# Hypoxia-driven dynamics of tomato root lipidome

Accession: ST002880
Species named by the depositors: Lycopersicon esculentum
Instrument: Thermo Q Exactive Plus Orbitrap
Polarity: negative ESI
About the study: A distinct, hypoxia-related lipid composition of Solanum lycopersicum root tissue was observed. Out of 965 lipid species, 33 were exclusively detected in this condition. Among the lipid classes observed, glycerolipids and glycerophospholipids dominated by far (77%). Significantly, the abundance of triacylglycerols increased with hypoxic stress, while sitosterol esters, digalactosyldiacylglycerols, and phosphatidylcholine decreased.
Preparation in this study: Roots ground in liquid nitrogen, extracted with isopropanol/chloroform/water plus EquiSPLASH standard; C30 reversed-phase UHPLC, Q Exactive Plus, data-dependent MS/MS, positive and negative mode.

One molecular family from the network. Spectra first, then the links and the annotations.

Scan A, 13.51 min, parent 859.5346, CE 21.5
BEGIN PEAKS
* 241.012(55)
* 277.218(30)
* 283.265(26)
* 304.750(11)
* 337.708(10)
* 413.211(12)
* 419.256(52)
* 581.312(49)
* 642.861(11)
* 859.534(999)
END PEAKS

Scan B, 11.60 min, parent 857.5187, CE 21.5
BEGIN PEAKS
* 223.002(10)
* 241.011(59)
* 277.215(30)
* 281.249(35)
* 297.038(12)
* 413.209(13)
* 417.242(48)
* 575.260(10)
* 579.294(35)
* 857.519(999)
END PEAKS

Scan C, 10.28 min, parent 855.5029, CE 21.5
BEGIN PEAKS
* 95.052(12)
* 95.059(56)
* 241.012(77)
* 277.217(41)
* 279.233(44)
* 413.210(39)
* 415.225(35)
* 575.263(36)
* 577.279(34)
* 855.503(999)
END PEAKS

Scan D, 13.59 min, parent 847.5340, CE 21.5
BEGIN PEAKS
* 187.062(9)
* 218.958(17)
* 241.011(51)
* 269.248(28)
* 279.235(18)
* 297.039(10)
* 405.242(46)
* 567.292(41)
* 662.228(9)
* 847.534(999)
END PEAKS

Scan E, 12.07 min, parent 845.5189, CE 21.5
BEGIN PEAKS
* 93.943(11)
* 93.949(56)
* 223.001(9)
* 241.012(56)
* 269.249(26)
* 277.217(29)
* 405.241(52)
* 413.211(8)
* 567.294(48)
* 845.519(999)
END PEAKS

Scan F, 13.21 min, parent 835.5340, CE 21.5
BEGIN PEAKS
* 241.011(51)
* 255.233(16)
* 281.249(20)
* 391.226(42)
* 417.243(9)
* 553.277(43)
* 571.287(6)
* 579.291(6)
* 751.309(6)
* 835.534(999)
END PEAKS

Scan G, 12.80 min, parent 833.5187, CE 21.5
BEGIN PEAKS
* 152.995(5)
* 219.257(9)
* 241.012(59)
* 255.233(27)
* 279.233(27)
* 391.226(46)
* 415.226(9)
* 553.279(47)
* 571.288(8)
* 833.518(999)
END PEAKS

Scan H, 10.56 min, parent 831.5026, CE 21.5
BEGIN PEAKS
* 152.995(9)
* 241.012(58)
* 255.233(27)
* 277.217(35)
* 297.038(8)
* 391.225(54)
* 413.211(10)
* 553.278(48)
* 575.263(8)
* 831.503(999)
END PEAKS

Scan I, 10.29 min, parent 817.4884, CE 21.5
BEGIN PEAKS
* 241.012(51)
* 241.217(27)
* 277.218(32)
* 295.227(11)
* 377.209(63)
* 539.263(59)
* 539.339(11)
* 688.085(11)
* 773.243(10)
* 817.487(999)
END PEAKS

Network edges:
H to G: +2.016, +H2
H to B: +26.016, +C2H2
H to F: +4.031, +H4
H to E: +14.016, +CH2
H to C: +24.000, +C2
I to H: +14.014, +CH2
H to A: +28.032, +C2H4
G to D: +14.015, +CH2

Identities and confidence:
H: Fragments are those of a phosphatidylinositol. Mass fits PI 16:0_18:3, C43H77O13P, as [M-H]-. Chain lengths come from the fragments; sn-positions and double-bond positions are open.
G: [M-H]- of PI 16:0_18:2, C43H79O13P (rule-based lipid annotation). Double-bond positions are not determined.
B: Likely formula C45H79O13P ([M-H]-, ion C45H78O13P-). Likely class: Glycerophospholipids.
F: phosphatidylinositol; PI 16:0_18:1; C43H81O13P; [M-H]-. Double-bond positions are not determined.
E: Level 3: PI 17:0_18:3 | C44H79O13P | [M-H]-. Chain lengths come from the fragments; sn-positions and double-bond positions are open.
C: Lipid: PI 18:2_18:3 (C45H77O13P, [M-H]-). Double-bond positions are not determined.
I: PI 15:0_18:3, C42H75O13P, [M-H]-; phosphatidylinositol by its class-specific fragments. Chain lengths come from the fragments; sn-positions and double-bond positions are open.
A: Level 3: PI 18:0_18:3 | C45H81O13P | [M-H]-.
D: The ion is C44H80O13P-. Likely class: Glycerophospholipids.
